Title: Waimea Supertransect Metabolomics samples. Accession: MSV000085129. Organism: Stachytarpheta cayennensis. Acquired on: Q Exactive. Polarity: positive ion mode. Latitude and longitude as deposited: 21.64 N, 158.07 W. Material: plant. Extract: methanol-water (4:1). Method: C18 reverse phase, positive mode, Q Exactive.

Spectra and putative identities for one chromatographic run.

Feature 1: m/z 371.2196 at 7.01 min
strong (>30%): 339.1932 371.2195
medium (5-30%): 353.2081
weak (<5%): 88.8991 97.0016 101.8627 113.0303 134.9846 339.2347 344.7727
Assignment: Composition C21H32NaO4+; not identified further. Estimated probability 0.93.
Peaks: 339.1932 C20H28NaO3+ (CH4O lost) | 371.2195 C21H32NaO4+ precursor

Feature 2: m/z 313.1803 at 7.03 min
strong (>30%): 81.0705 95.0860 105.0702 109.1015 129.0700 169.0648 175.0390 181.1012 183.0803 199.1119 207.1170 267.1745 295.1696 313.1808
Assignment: Composition C20H25O3+; not identified further. Estimated probability 1.00.
Peaks: 81.0705 C6H9+ | 95.0860 C7H11+ | 105.0702 C8H9+ | 109.1015 C8H13+ | 129.0700 C10H9+ (C10H16O3 lost) | 169.0648 C12H9O+ (C8H16O2 lost) | 175.0390 C10H7O3+ (C10H18 lost) | 181.1012 C14H13+ (C6H12O3 lost) | 183.0803 C13H11O+ (C7H14O2 lost) | 199.1119 C14H15O+ (C6H10O2 lost) | 207.1170 C16H15+ (C4H10O3 lost) | 267.1745 C19H23O+ (CH2O2 lost) | 295.1696 C20H23O2+ (H2O lost) | 313.1808 C20H25O3+ precursor

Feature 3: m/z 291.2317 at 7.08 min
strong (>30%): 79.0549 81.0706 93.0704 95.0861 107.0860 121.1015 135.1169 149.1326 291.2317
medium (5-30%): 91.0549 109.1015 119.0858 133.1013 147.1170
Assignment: Composition C19H31O2+; not identified further. Likely class: Fatty Acyls. Estimated probability 1.00.
Peaks: 79.0549 C6H7+ | 81.0706 C6H9+ | 91.0549 C7H7+ | 93.0704 C7H9+ (C12H22O2 lost) | 95.0861 C7H11+ (C12H20O2 lost) | 107.0860 C8H11+ (C11H20O2 lost) | 109.1015 C8H13+ (C11H18O2 lost) | 119.0858 C9H11+ (C10H20O2 lost) | 121.1015 C9H13+ (C10H18O2 lost) | 133.1013 C10H13+ (C9H18O2 lost) | 135.1169 C10H15+ (C9H16O2 lost) | 147.1170 C11H15+ (C8H16O2 lost) | 149.1326 C11H17+ (C8H14O2 lost) | 291.2317 C19H31O2+ precursor

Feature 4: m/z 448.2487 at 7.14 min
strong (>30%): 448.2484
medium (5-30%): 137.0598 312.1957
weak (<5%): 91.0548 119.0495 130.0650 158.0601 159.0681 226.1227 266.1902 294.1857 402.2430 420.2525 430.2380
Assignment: The ion is best explained as C28H34NO4+.
Peaks: 91.0548 C7H7+ | 119.0495 C8H7O+ | 130.0650 C9H8N+ | 137.0598 C8H9O2+ | 158.0601 C10H8NO+ | 226.1227 C15H16NO+ | 266.1902 C19H24N+ (C9H10O4 lost) | 294.1857 C20H24NO+ (C8H10O3 lost) | 312.1957 C20H26NO2+ (C8H8O2 lost) | 402.2430 C27H32NO2+ (CH2O2 lost) | 430.2380 C28H32NO3+ (H2O lost) | 448.2484 C28H34NO4+ precursor

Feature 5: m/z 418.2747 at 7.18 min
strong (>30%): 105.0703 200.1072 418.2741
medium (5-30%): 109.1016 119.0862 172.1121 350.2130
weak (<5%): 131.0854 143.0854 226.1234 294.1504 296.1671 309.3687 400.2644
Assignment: Ion formula probably C28H36NO2+. Estimated probability 0.80.
Peaks: 105.0703 C8H9+ | 109.1016 C8H13+ | 119.0862 C9H11+ | 131.0854 C10H11+ | 172.1121 C12H14N+ | 200.1072 C13H14NO+ | 350.2130 C23H28NO2+ (C5H8 lost) | 400.2644 C28H34NO+ (H2O lost) | 418.2741 C28H36NO2+ precursor

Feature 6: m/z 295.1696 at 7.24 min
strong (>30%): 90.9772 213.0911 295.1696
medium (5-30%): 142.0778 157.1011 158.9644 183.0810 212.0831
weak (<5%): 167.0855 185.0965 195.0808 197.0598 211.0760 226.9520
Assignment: Composition C20H23O2+; not identified further. Estimated probability 0.94.
Peaks: 157.1011 C12H13+ (C8H10O2 lost) | 183.0810 C13H11O+ (C7H12O lost) | 213.0911 C14H13O2+ (C6H10 lost) | 295.1696 C20H23O2+ precursor

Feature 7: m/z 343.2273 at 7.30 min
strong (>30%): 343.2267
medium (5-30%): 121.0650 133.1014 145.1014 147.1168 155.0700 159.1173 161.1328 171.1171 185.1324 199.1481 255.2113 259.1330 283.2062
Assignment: Composition C22H31O3+; not identified further. Estimated probability 1.00.
Peaks: 121.0650 C8H9O+ | 133.1014 C10H13+ | 145.1014 C11H13+ (C11H18O3 lost) | 147.1168 C11H15+ (C11H16O3 lost) | 155.0700 C8H11O3+ (C14H20 lost) | 159.1173 C12H15+ (C10H16O3 lost) | 161.1328 C12H17+ (C10H14O3 lost) | 171.1171 C13H15+ (C9H16O3 lost) | 185.1324 C14H17+ (C8H14O3 lost) | 199.1481 C15H19+ (C7H12O3 lost) | 255.2113 C19H27+ (C3H4O3 lost) | 259.1330 C16H19O3+ (C6H12 lost) | 283.2062 C20H27O+ (C2H4O2 lost) | 343.2267 C22H31O3+ precursor

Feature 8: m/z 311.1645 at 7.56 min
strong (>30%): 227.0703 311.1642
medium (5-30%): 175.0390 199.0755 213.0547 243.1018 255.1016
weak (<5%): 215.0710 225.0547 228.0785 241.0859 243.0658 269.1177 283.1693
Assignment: Composition C20H23O3+; not identified further. Estimated probability 0.99.
Peaks: 175.0390 C10H7O3+ (C10H16 lost) | 199.0755 C13H11O2+ (C7H12O lost) | 213.0547 C13H9O3+ (C7H14 lost) | 225.0547 C14H9O3+ (C6H14 lost) | 227.0703 C14H11O3+ (C6H12 lost) | 243.1018 C15H15O3+ (C5H8 lost) | 255.1016 C16H15O3+ (C4H8 lost) | 311.1642 C20H23O3+ precursor

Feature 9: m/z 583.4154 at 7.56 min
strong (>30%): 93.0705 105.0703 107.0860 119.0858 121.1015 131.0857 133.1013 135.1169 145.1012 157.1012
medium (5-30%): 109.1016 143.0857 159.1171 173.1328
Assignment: Composition C40H55O3+; not identified further. Likely class: Prenol lipids. Estimated probability 0.95.
Peaks: 93.0705 C7H9+ | 105.0703 C8H9+ | 107.0860 C8H11+ | 109.1016 C8H13+ | 119.0858 C9H11+ | 121.1015 C9H13+ | 131.0857 C10H11+ | 133.1013 C10H13+ | 135.1169 C10H15+ | 143.0857 C11H11+ | 145.1012 C11H13+ | 157.1012 C12H13+ | 159.1171 C12H15+ | 173.1328 C13H17+

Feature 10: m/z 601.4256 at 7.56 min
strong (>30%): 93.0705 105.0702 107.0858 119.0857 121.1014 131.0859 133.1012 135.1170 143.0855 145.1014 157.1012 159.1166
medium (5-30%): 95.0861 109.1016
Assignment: Composition C40H57O4+; not identified further. Likely class: Prenol lipids. Estimated probability 1.00.
Peaks: 93.0705 C7H9+ | 95.0861 C7H11+ | 105.0702 C8H9+ | 107.0858 C8H11+ | 109.1016 C8H13+ | 119.0857 C9H11+ | 121.1014 C9H13+ | 131.0859 C10H11+ | 133.1012 C10H13+ | 135.1170 C10H15+ | 143.0855 C11H11+ | 145.1014 C11H13+ | 157.1012 C12H13+ | 159.1166 C12H15+

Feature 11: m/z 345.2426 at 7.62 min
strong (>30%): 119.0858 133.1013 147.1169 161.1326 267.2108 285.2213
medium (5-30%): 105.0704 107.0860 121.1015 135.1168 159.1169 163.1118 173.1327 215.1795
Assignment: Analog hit: FA 20:5 ethyl ester | [M+H]+ | delta +13.9793 | +O -H2. Likely C22H32O3, observed as [M+H]+. The formula is firmer than the structure.
Peaks: 105.0704 C8H9+ | 107.0860 C8H11+ | 119.0858 C9H11+ | 121.1015 C9H13+ | 133.1013 C10H13+ | 135.1168 C10H15+ | 147.1169 C11H15+ (C11H18O3 lost) | 159.1169 C12H15+ (C10H18O3 lost) | 161.1326 C12H17+ (C10H16O3 lost) | 163.1118 C11H15O+ (C11H18O2 lost) | 173.1327 C13H17+ (C9H16O3 lost) | 267.2108 C20H27+ (C2H6O3 lost) | 285.2213 C20H29O+ (C2H4O2 lost)

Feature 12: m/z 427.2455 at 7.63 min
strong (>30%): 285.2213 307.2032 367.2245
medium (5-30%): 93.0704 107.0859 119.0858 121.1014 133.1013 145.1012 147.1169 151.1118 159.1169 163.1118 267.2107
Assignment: C24H36NaO5+; most likely C24H36O5 as [M+Na]+. No structure assigned. Likely class: Prenol lipids. Estimated probability 0.98.
Peaks: 93.0704 C7H9+ | 107.0859 C8H11+ | 119.0858 C9H11+ | 121.1014 C9H13+ | 133.1013 C10H13+ | 145.1012 C11H13+ | 147.1169 C11H15+ | 151.1118 C10H15O+ | 159.1169 C12H15+ | 163.1118 C11H15O+ | 267.2107 C20H27+ (C4H9NaO5 lost) | 285.2213 C20H29O+ (C4H7NaO4 lost) | 307.2032 C20H28NaO+ (C4H8O4 lost) | 367.2245 C22H32NaO3+ (C2H4O2 lost)

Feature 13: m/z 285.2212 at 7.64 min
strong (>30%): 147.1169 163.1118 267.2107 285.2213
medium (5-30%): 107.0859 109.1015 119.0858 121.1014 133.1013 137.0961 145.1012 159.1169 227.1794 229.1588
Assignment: Composition C20H29O+; not identified further. Estimated probability 1.00. May be an in-source fragment of 11.
Peaks: 107.0859 C8H11+ (C12H18O lost) | 109.1015 C8H13+ (C12H16O lost) | 119.0858 C9H11+ (C11H18O lost) | 121.1014 C9H13+ (C11H16O lost) | 133.1013 C10H13+ (C10H16O lost) | 137.0961 C9H13O+ (C11H16 lost) | 145.1012 C11H13+ (C9H16O lost) | 147.1169 C11H15+ (C9H14O lost) | 159.1169 C12H15+ (C8H14O lost) | 163.1118 C11H15O+ (C9H14 lost) | 227.1794 C17H23+ (C3H6O lost) | 229.1588 C16H21O+ (C4H8 lost) | 267.2107 C20H27+ (H2O lost) | 285.2213 C20H29O+ precursor

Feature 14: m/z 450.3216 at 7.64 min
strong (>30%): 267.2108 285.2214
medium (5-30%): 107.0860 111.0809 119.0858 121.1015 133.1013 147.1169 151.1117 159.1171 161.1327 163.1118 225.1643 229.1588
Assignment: C26H44NO5+; most likely C26H40O5 as [M+NH4]+. No structure assigned. Estimated probability 0.97.
Peaks: 107.0860 C8H11+ | 111.0809 C7H11O+ | 119.0858 C9H11+ | 121.1015 C9H13+ | 133.1013 C10H13+ | 147.1169 C11H15+ | 151.1117 C10H15O+ | 159.1171 C12H15+ | 161.1327 C12H17+ | 163.1118 C11H15O+ | 225.1643 C17H21+ | 229.1588 C16H21O+ | 285.2214 C20H29O+ (C6H15NO4 lost)

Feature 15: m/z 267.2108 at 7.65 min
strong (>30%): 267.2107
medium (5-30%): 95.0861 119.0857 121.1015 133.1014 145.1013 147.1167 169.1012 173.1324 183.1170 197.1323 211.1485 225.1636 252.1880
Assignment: Composition C20H27+; not identified further. Estimated probability 1.00. May be an in-source fragment of 11.
Peaks: 95.0861 C7H11+ (C13H16 lost) | 119.0857 C9H11+ (C11H16 lost) | 121.1015 C9H13+ (C11H14 lost) | 133.1014 C10H13+ (C10H14 lost) | 145.1013 C11H13+ (C9H14 lost) | 147.1167 C11H15+ (C9H12 lost) | 169.1012 C13H13+ (C7H14 lost) | 173.1324 C13H17+ (C7H10 lost) | 183.1170 C14H15+ (C6H12 lost) | 197.1323 C15H17+ (C5H10 lost) | 211.1485 C16H19+ (C4H8 lost) | 225.1636 C17H21+ (C3H6 lost) | 252.1880 C19H24+• | 267.2107 C20H27+ precursor

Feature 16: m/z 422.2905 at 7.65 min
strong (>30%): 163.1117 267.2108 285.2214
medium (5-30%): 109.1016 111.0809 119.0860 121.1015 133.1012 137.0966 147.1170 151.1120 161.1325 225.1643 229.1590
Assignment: Composition C24H40NO5+; not identified further. Estimated probability 1.00.
Peaks: 109.1016 C8H13+ | 111.0809 C7H11O+ | 119.0860 C9H11+ | 121.1015 C9H13+ | 133.1012 C10H13+ | 137.0966 C9H13O+ | 147.1170 C11H15+ | 151.1120 C10H15O+ | 161.1325 C12H17+ | 163.1117 C11H15O+ | 225.1643 C17H21+ (C7H19NO5 lost) | 229.1590 C16H21O+ (C8H19NO4 lost) | 285.2214 C20H29O+ (C4H11NO4 lost)

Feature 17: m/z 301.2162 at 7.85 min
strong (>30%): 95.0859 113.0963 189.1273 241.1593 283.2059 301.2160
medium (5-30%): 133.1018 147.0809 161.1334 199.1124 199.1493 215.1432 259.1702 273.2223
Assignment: Composition C20H29O2+; not identified further. Estimated probability 1.00.
Peaks: 95.0859 C7H11+ | 113.0963 C7H13O+ (C13H16O lost) | 133.1018 C10H13+ (C10H16O2 lost) | 147.0809 C10H11O+ (C10H18O lost) | 161.1334 C12H17+ (C8H12O2 lost) | 189.1273 C13H17O+ (C7H12O lost) | 199.1124 C14H15O+ (C6H14O lost) | 199.1493 C15H19+ (C5H10O2 lost) | 215.1432 C15H19O+ (C5H10O lost) | 241.1593 C17H21O+ (C3H8O lost) | 259.1702 C17H23O2+ (C3H6 lost) | 273.2223 C19H29O+ (CO lost) | 283.2059 C20H27O+ (H2O lost) | 301.2160 C20H29O2+ precursor

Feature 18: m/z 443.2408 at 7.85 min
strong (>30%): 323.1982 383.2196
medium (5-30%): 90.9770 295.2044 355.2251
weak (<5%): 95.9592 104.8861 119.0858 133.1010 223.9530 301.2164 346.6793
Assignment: C24H36NaO6+; most likely C24H36O6 as [M+Na]+. No structure assigned. Estimated probability 0.96.
Peaks: 295.2044 C19H28NaO+ (C5H8O5 lost) | 301.2164 C20H29O2+ (C4H7NaO4 lost) | 323.1982 C20H28NaO2+ (C4H8O4 lost) | 355.2251 C21H32NaO3+ (C3H4O3 lost) | 383.2196 C22H32NaO4+ (C2H4O2 lost)

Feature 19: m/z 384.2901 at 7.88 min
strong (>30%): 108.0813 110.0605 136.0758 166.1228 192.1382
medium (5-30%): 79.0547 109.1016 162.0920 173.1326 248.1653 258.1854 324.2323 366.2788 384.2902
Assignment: Composition C25H38NO2+; not identified further. Estimated probability 1.00.
Peaks: 79.0547 C6H7+ | 108.0813 C7H10N+ | 109.1016 C8H13+ | 110.0605 C6H8NO+ | 136.0758 C8H10NO+ | 162.0920 C10H12NO+ | 166.1228 C10H16NO+ | 173.1326 C13H17+ | 192.1382 C12H18NO+ (C13H20O lost) | 248.1653 C15H22NO2+ (C10H16 lost) | 258.1854 C17H24NO+ (C8H14O lost) | 324.2323 C22H30NO+ (C3H8O lost) | 366.2788 C25H36NO+ (H2O lost) | 384.2902 C25H38NO2+ precursor

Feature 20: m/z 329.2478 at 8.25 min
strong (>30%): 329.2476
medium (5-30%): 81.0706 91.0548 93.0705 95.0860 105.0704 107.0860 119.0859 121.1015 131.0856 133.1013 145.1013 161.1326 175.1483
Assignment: Composition C22H33O2+; not identified further. Likely class: Fatty Acyls. Estimated probability 1.00.
Peaks: 81.0706 C6H9+ | 91.0548 C7H7+ | 93.0705 C7H9+ | 95.0860 C7H11+ | 105.0704 C8H9+ | 107.0860 C8H11+ | 119.0859 C9H11+ | 121.1015 C9H13+ | 131.0856 C10H11+ (C12H22O2 lost) | 133.1013 C10H13+ (C12H20O2 lost) | 145.1013 C11H13+ (C11H20O2 lost) | 161.1326 C12H17+ (C10H16O2 lost) | 175.1483 C13H19+ (C9H14O2 lost) | 329.2476 C22H33O2+ precursor

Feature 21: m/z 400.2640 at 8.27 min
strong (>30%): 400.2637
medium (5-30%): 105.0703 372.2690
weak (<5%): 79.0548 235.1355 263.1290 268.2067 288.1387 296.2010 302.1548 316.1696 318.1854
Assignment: Formula C28H33NO ([M+H]+), rings plus double bonds: 13. No structure assigned.
Peaks: 79.0548 C6H7+ | 105.0703 C8H9+ | 268.2067 C19H26N+ (C9H8O lost) | 288.1387 C20H18NO+ (C8H16 lost) | 296.2010 C20H26NO+ (C8H8 lost) | 302.1548 C21H20NO+ (C7H14 lost) | 316.1696 C22H22NO+ (C6H12 lost) | 318.1854 C22H24NO+ (C6H10 lost) | 372.2690 C27H34N+ (CO lost) | 400.2637 C28H34NO+ precursor

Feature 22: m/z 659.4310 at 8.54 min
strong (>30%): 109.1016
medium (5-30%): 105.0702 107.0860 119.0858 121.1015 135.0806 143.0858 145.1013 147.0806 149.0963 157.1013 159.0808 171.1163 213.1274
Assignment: C42H58O6, seen as [M+H]+. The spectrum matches Fucoxanthin, C(=CC=C(C)C=CC=C(C)C(=O)CC12OC1(C)CC(O)CC2(C)C)C=C(C)C=CC=C(C)C=C=C1C(C)(C)CC(OC(C)=O)CC1(C)O (MSI level 2). Stereochemistry is not determined. Compound class: Prenol lipids.
Peaks: 105.0702 C8H9+ | 107.0860 C8H11+ | 109.1016 C8H13+ | 119.0858 C9H11+ | 121.1015 C9H13+ | 135.0806 C9H11O+ | 143.0858 C11H11+ | 145.1013 C11H13+ | 147.0806 C10H11O+ | 149.0963 C10H13O+ | 157.1013 C12H13+ | 159.0808 C11H11O+ | 213.1274 C15H17O+

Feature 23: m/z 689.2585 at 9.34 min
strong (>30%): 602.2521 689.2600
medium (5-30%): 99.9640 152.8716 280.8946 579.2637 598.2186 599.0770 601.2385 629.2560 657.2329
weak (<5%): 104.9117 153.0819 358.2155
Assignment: C37H38N4NaO8+; most likely C37H38N4O8 as [M+Na]+. No structure assigned. Likely class: Tetrapyrroles and derivatives. Another ion of the same compound would help confirm this. Estimated probability 0.90.
Peaks: 358.2155 C23H29NNaO+ | 579.2637 C34H35N4O5+ (C3H3NaO3 lost) | 657.2329 C36H34N4NaO7+ (CH4O lost) | 689.2600 C37H38N4NaO8+ precursor
